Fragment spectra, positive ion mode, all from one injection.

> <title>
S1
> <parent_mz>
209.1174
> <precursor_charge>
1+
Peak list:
[79.0548, 14] <C6H7+>
[93.0704, 17] <C7H9+>
[105.0702, 17] <C8H9+>
[107.0494, 25] <C7H7O+>
[107.0857, 16] <C8H11+>
[109.0651, 22] <C7H9O+>
[121.0649, 19] <C8H9O+>
[121.1013, 15]
[131.0872, 19]
[145.1011, 45]
[149.0599, 15] <C9H9O2+>
[149.0981, 34]
[151.1117, 17]
[163.1116, 54] <C11H15O+>
[173.0960, 24] <C12H13O+>
[191.1065, 100] <C12H15O2+>
[192.1111, 16]
[209.1177, 30] <C12H17O3+ precursor>
ID: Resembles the [M+H]+ spectrum of 8-[3-oxo-2-[(E)-pent-2-enyl]cyclopenten-1-yl]octanoic acid (CCC=CCC1=C(CCCCCCCC(=O)O)CCC1=O, m/z 293.2111); the precursor differs by -C6H12. Formula C12H16O3, [M+H]+. The formula is firmer than the structure. Retention 2.4 min.

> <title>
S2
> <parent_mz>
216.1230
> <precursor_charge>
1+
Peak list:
[76.0399, 11] <C2H6NO2+>
[81.0705, 27] <C6H9+>
[82.0737, 2]
[95.0860, 10] <C7H11+>
[99.0809, 100] <C6H11O+>
[100.0841, 8]
[123.0806, 5] <C8H11O+>
[141.0909, 7] <C8H13O2+>
[159.1016, 6] <C8H15O3+>
[170.1177, 4]
[171.0916, 2]
[194.9435, 9]
[198.1120, 7] <C10H16NO3+>
[216.1226, 25] <C10H18NO4+ precursor>
ID: Likely formula C10H17NO4 ([M+H]+, ion C10H18NO4+). Confidence 0.95. Retention 2.0 min.
Possible structures for C10H17NO4 [M+H]+ (probability): 0.15 CC1CCCC(CC(=O)NCC(=O)O)O1 (in silico) | 0.85 not listed

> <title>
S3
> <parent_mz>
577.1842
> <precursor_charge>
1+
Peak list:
[89.0601, 3]
[103.0393, 4] <C4H7O3+>
[123.0441, 3]
[150.0370, 7] <C8H8NS+>
[178.0319, 100] <C9H8NOS+>
[179.0353, 11]
[180.0271, 3]
[296.0738, 6] <C17H14NO2S+>
[356.0976, 2]
[401.1522, 12] <C21H25N2O4S+>
[402.1561, 4]
[532.1273, 3]
[577.1810, 23] <C27H33N2O10S+ precursor>
ID: Likely formula C27H32N2O10S ([M+H]+, ion C27H33N2O10S+). Confidence 0.98. Retention 2.4 min.
Possible structures for C27H32N2O10S [M+H]+ (probability): 0.21 CC(=O)OC1C(=O)N(CCN(C)C)c2ccccc2SC1c1ccc(OC2OC(C(=O)O)C(O)C(O)C2O)cc1 (in silico) | 0.79 not listed

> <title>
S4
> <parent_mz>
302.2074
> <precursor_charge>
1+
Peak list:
[75.0559, 7] <C2H7N2O+>
[86.0969, 85] <C5H12N+>
[87.1002, 5]
[114.0917, 3]
[116.0708, 4]
[130.0863, 3]
[132.1019, 17] <C6H14NO2+>
[143.1178, 100] <C7H15N2O+>
[144.1214, 10]
[159.0916, 6] <C10H11N2+>
[171.1126, 26] <C8H15N2O2+>
[172.1158, 3]
[189.1236, 5] <C8H17N2O3+>
[224.1068, 3]
[267.1218, 3]
[285.1223, 4]
[287.1024, 5]
[302.2052, 3] <C14H28N3O4+ precursor>
ID: Likely formula C14H27N3O4 ([M+H]+, ion C14H28N3O4+). Confidence 0.98. Retention 2.2 min.
Possible structures for C14H27N3O4 [M+H]+ (probability): 0.17 Gly-Ile-Ile, CCC(C)C(NC(=O)C(NC(=O)CN)C(C)CC)C(=O)O | 0.05 Gly-Leu-Ile, CCC(C)C(NC(=O)C(CC(C)C)NC(=O)CN)C(=O)O | 0.04 Gly-Ile-Leu, CCC(C)C(NC(=O)CN)C(=O)NC(CC(C)C)C(=O)O | 0.74 not listed

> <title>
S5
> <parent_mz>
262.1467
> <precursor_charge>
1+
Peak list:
[81.0704, 24] <C6H9+>
[93.0713, 8]
[107.0858, 21] <C8H11+>
[120.0811, 6] <C8H10N+>
[121.1028, 14]
[123.1169, 34] <C9H15+>
[125.0964, 6] <C8H13O+>
[127.0755, 6] <C7H11O2+>
[131.0856, 11] <C10H11+>
[139.1117, 6] <C9H15O+>
[149.0960, 55] <C10H13O+>
[150.0997, 9]
[167.1066, 50] <C10H15O2+>
[185.1172, 11] <C10H17O3+>
[245.1202, 100] <C12H21O3S+>
[246.0955, 6]
[246.1273, 16]
[262.1503, 24] <C12H24NO3S+ precursor>
ID: Tentative composition C12H24NO3S+. Confidence 0.80. Retention 2.1 min.

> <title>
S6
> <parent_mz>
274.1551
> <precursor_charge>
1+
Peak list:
[86.0968, 3]
[93.0701, 3]
[100.1124, 4] <C6H14N+>
[135.0805, 3]
[159.0915, 3]
[163.0751, 4] <C10H11O2+>
[181.0855, 4]
[199.0969, 3]
[201.1385, 100] <C13H17N2+>
[202.0855, 2]
[202.1418, 16]
[216.1024, 3]
[228.1497, 3]
[257.0877, 2]
[257.1281, 26] <C15H17N2O2+>
[258.1323, 5]
[259.0995, 4]
[274.1548, 20] <C15H20N3O2+ precursor>
ID: Likely formula C15H19N3O2 ([M+H]+, ion C15H20N3O2+). Confidence 0.79. Retention 2.1 min.

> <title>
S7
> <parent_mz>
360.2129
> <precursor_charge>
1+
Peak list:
[84.0457, 9]
[86.0969, 31] <C5H12N+>
[102.0553, 28] <C4H8NO2+>
[116.0708, 26] <C5H10NO2+>
[120.0809, 17] <C8H10N+>
[124.0869, 14] <C6H10N3+>
[132.1019, 17] <C6H14NO2+>
[170.0922, 17] <C7H12N3O2+>
[183.1128, 9] <C9H15N2O2+>
[197.1283, 20] <C10H17N2O2+>
[201.1231, 100] <C9H17N2O3+>
[202.1262, 13]
[219.1488, 11] <C13H19N2O+>
[229.1180, 89] <C10H17N2O4+>
[230.1214, 12]
[243.1337, 47] <C11H19N2O4+>
[272.1385, 14] <C15H18N3O2+>
[332.1604, 25]
ID: Likely formula C16H29N3O6 ([M+H]+, ion C16H30N3O6+). Confidence 0.95. Retention 2.0 min.

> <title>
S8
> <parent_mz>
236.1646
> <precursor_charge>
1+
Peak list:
[81.0704, 2] <C6H9+>
[93.0703, 2] <C7H9+>
[95.0859, 3] <C7H11+>
[105.0701, 3] <C8H9+>
[107.0858, 2] <C8H11+>
[109.0650, 2] <C7H9O+>
[120.0810, 3] <C8H10N+>
[131.0856, 2] <C10H11+>
[145.1008, 2]
[159.1167, 2]
[177.1271, 2] <C12H17O+>
[190.1589, 39] <C13H20N+>
[191.1621, 6]
[213.9222, 4]
[218.1537, 40] <C14H20NO+>
[219.1372, 3] <C14H19O2+>
[219.1568, 6]
[236.1642, 100] <C14H22NO2+ precursor>
ID: Likely formula C14H21NO2 ([M+H]+, ion C14H22NO2+). Confidence 0.90. Retention 2.4 min.

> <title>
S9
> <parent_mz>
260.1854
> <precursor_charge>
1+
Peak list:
[84.0813, 6] <C5H10N+>
[85.0289, 100] <C4H5O2+>
[86.0332, 4]
[86.0605, 17] <C4H8NO+>
[86.0968, 11] <C5H12N+>
[100.0763, 6] <C5H10NO+>
[107.0858, 5] <C8H11+>
[114.0552, 9] <C5H8NO2+>
[119.0869, 5] <C9H11+>
[120.0809, 62] <C8H10N+>
[121.0842, 6]
[149.0234, 6]
[179.1089, 5]
[184.1331, 13] <C10H18NO2+>
[201.1121, 31] <C10H17O4+>
[207.1015, 5]
[225.1151, 4]
[260.1852, 67] <C13H26NO4+ precursor>
ID: Ion formula C13H26NO4+; adduct and structure open. Confidence 0.99. Retention 2.0 min.

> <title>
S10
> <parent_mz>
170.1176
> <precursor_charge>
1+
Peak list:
[79.0548, 35] <C6H7+>
[81.0704, 21] <C6H9+>
[83.0861, 67] <C6H11+>
[89.0714, 58]
[93.0703, 25] <C7H9+>
[97.1015, 97] <C7H13+>
[107.0858, 90] <C8H11+>
[109.1014, 37] <C8H13+>
[111.0808, 13] <C7H11O+>
[124.1122, 46] <C8H14N+>
[125.0962, 100] <C8H13O+>
[125.9611, 21]
[130.9664, 33]
[135.0804, 46] <C9H11O+>
[142.1226, 34] <C8H16NO+>
[148.9769, 85]
[153.0909, 35] <C9H13O2+>
[170.1173, 76] <C9H16NO2+ precursor>
ID: Ion formula C9H16NO2+; adduct and structure open. Confidence 1.00. Retention 2.1 min.

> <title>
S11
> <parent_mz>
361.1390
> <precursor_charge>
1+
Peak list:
[178.0888, 8]
[199.1230, 8] <C13H15N2+>
[200.0943, 8]
[213.1054, 7]
[227.1180, 13] <C14H15N2O+>
[241.0969, 5] <C14H13N2O2+>
[255.1125, 40] <C15H15N2O2+>
[256.1162, 9]
[273.1230, 100] <C15H17N2O3+>
[274.1263, 18]
[283.1073, 39] <C16H15N2O3+>
[284.1105, 9]
[301.1178, 49] <C16H17N2O4+>
[302.1216, 11]
[315.1330, 9] <C17H19N2O4+>
[333.1439, 20] <C17H21N2O5+>
[334.1476, 4]
[343.1279, 15] <C18H19N2O5+>
ID: Likely formula C18H20N2O6 ([M+H]+, ion C18H21N2O6+). Confidence 0.96. Retention 2.4 min.
Possible structures for C18H20N2O6 [M+H]+ (probability): 0.09 CC1=C(CCC(=O)O)C(=Cc2[nH]c(C=O)c(C)c2CCC(=O)O)NC1=O (in silico) | 0.03 Cc1c(-c2[nH]c(C=O)c(CCC(=O)O)c2C)[nH]c(C=O)c1CCC(=O)O (in silico) | 0.03 Cc1c(C=O)[nH]c(-c2[nH]c(C=O)c(C)c2CCC(=O)O)c1CCC(=O)O (in silico) | 0.85 not listed

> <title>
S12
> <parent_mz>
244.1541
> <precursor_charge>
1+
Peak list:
[76.0399, 46] <C2H6NO2+>
[81.0704, 21] <C6H9+>
[86.0605, 7] <C4H8NO+>
[93.0703, 3]
[95.0859, 3]
[121.1013, 4]
[123.1169, 100] <C9H15+>
[124.1202, 12]
[151.1116, 9] <C10H15O+>
[163.1116, 3]
[168.1380, 3]
[169.1221, 35] <C10H17O2+>
[170.1256, 5]
[181.1217, 3]
[186.1488, 4]
[199.1222, 5]
[226.1436, 3]
[244.1536, 3] <C12H22NO4+ precursor>
ID: Ion formula C12H22NO4+; adduct and structure open. Confidence 0.99. Retention 2.4 min.

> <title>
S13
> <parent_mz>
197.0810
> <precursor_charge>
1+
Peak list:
[91.0547, 27] <C7H7+>
[93.0703, 25] <C7H9+>
[95.0495, 17] <C6H7O+>
[95.0859, 15] <C7H11+>
[107.0870, 26]
[121.1013, 14]
[125.0026, 20]
[133.1013, 18]
[135.0804, 18] <C9H11O+>
[135.1169, 17]
[140.0467, 77] <C7H8O3+•>
[151.0754, 18] <C9H11O2+>
[151.1118, 16]
[155.0702, 100] <C8H11O3+>
[158.0048, 14]
[174.9850, 17]
[179.1065, 37]
[197.0814, 27] <C10H13O4+ precursor>
ID: Likely formula C10H12O4 ([M+H]+, ion C10H13O4+). Confidence 0.93. Retention 2.4 min.
Possible structures for C10H12O4 [M+H]+ (probability): 0.14 3',5'-Dimethoxy-4'-hydroxyacetophenone, COc1cc(C(C)=O)cc(OC)c1O | 0.04 1-(3-hydroxy-4,5-dimethoxyphenyl)ethanone, COc1cc(C(C)=O)cc(O)c1OC | 0.82 not listed

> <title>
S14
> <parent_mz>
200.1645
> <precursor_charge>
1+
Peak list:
[83.0861, 40] <C6H11+>
[90.0554, 20] <C3H8NO2+>
[93.0703, 4]
[95.0859, 6] <C7H11+>
[109.1014, 5] <C8H13+>
[111.0807, 7] <C7H11O+>
[119.0857, 9] <C9H11+>
[128.9508, 9]
[137.0960, 13] <C9H13O+>
[146.9612, 6]
[154.1589, 100] <C10H20N+>
[155.1624, 13]
[156.1382, 6] <C9H18NO+>
[159.0915, 5]
[165.0909, 5]
[182.1174, 13]
[184.1330, 7] <C10H18NO2+>
[200.1644, 56] <C11H22NO2+ precursor>
ID: Likely formula C11H21NO2 ([M+H]+, ion C11H22NO2+). Confidence 0.90. Retention 2.3 min.

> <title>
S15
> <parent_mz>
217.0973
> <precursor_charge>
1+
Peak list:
[171.0915, 21] <C11H11N2+>
[172.0951, 3]
[194.9433, 6]
[199.0864, 100] <C12H11N2O+>
[200.0898, 16]
[217.0967, 40] <C12H13N2O2+ precursor>
ID: Likely formula C12H12N2O2 ([M+H]+, ion C12H13N2O2+). Confidence 0.90. Retention 2.3 min.

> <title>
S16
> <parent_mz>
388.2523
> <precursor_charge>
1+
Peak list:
[86.0969, 27]
[87.0454, 4]
[89.0602, 100] <C4H9O2+>
[90.0636, 5]
[116.0709, 7]
[133.0859, 70]
[134.0894, 5]
[173.1311, 4]
[177.1120, 23] <C8H17O4+>
[178.0348, 4]
[201.1264, 4]
[223.0669, 3]
[225.0462, 4]
[260.0991, 5] <C7H18NO9+>
[283.1798, 4]
[327.2068, 4]
[371.2271, 32] <C16H35O9+>
[372.2310, 8]
ID: Ion formula C16H38NO9+; adduct and structure open. Confidence 0.99. Retention 2.0 min.

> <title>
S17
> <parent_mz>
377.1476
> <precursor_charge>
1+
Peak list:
[81.0331, 3] <C5H5O+>
[84.0804, 2]
[86.0969, 4]
[99.0443, 7] <C5H7O2+>
[116.0709, 5]
[117.0541, 2] <C5H9O3+>
[120.0809, 5]
[140.0681, 7]
[163.0742, 2]
[172.0871, 6] <C10H10N3+>
[186.0865, 2]
[200.0814, 2] <C11H10N3O+>
[216.0777, 5] <C11H10N3O2+>
[243.0874, 100]
[244.0907, 17]
[287.0817, 2]
[359.1377, 5] <C17H19N4O5+>
[377.1468, 95] <C17H21N4O6+ precursor>
ID: Tentative: Riboflavin (C17H20N4O6, [M+H]+), c1(=O)nc2n(CC(O)C(O)C(O)CO)c3cc(C)c(C)cc3nc-2c(=O)[nH]1, or a close isomer. Retention 2.0 min.

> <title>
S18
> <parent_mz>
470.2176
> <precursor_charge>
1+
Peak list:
[84.0813, 7] <C5H10N+>
[86.0969, 8] <C5H12N+>
[116.0709, 4]
[191.0853, 8] <C15H11+>
[205.1012, 6] <C16H13+>
[215.0850, 3]
[216.0932, 16] <C17H12+•>
[217.0965, 4]
[223.1801, 4]
[228.0977, 4]
[231.1167, 38] <C18H15+>
[232.1200, 9]
[243.1340, 4]
[276.1744, 100] <C20H22N+>
[277.1778, 25]
[294.1850, 36] <C20H24NO+>
[295.1882, 9]
[470.2148, 13] <C26H32NO7+ precursor>
ID: Likely formula C26H31NO7 ([M+H]+, ion C26H32NO7+). Confidence 0.92. Retention 2.5 min.
Possible structures for C26H31NO7 [M+H]+ (probability): 0.18 CN(C)CCC=C1c2ccccc2CC(OC2OC(C(=O)O)C(O)C(O)C2O)c2ccccc21 (in silico) | 0.09 C[N+](C)(CCC=C1c2ccccc2CC(O)c2ccccc21)C1OC(C(=O)[O-])C(O)C(O)C1O | 0.73 not listed

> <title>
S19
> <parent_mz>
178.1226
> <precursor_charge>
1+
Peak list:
[91.0547, 16] <C7H7+>
[105.0702, 7] <C8H9+>
[117.0575, 12] <C8H7N+•>
[119.0493, 43] <C8H7O+>
[119.0857, 13] <C9H11+>
[120.0541, 5]
[133.0648, 6] <C9H9O+>
[133.1012, 18]
[136.0756, 5] <C8H10NO+>
[137.0960, 5] <C9H13O+>
[147.0440, 9]
[155.9746, 7]
[160.0756, 14]
[161.0599, 5]
[161.0982, 5]
[163.0449, 10]
[174.9849, 11]
[178.1225, 100] <C11H16NO+ precursor>
ID: Likely formula C11H15NO ([M+H]+, ion C11H16NO+). Confidence 0.95. Retention 2.0 min.

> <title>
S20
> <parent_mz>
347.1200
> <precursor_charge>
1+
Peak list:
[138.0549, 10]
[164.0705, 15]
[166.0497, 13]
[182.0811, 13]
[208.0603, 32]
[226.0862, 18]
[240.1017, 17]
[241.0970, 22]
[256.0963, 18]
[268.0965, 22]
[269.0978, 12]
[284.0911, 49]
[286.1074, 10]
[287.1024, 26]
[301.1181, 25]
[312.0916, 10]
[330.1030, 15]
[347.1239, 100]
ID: Unknown. Retention 2.0 min.

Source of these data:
Source given for the study: Homo sapiens
Acquired on: Q Exactive
Preparation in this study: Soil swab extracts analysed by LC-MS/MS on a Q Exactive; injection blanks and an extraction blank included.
Time: 10 days since placement
Setting: pine forest
Treatment: corpse decomposition
Material: soil beneath corpse left hip
Health: post rupture
Title: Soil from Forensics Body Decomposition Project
Keywords: Corpse, Swab, Decomposition
MassIVE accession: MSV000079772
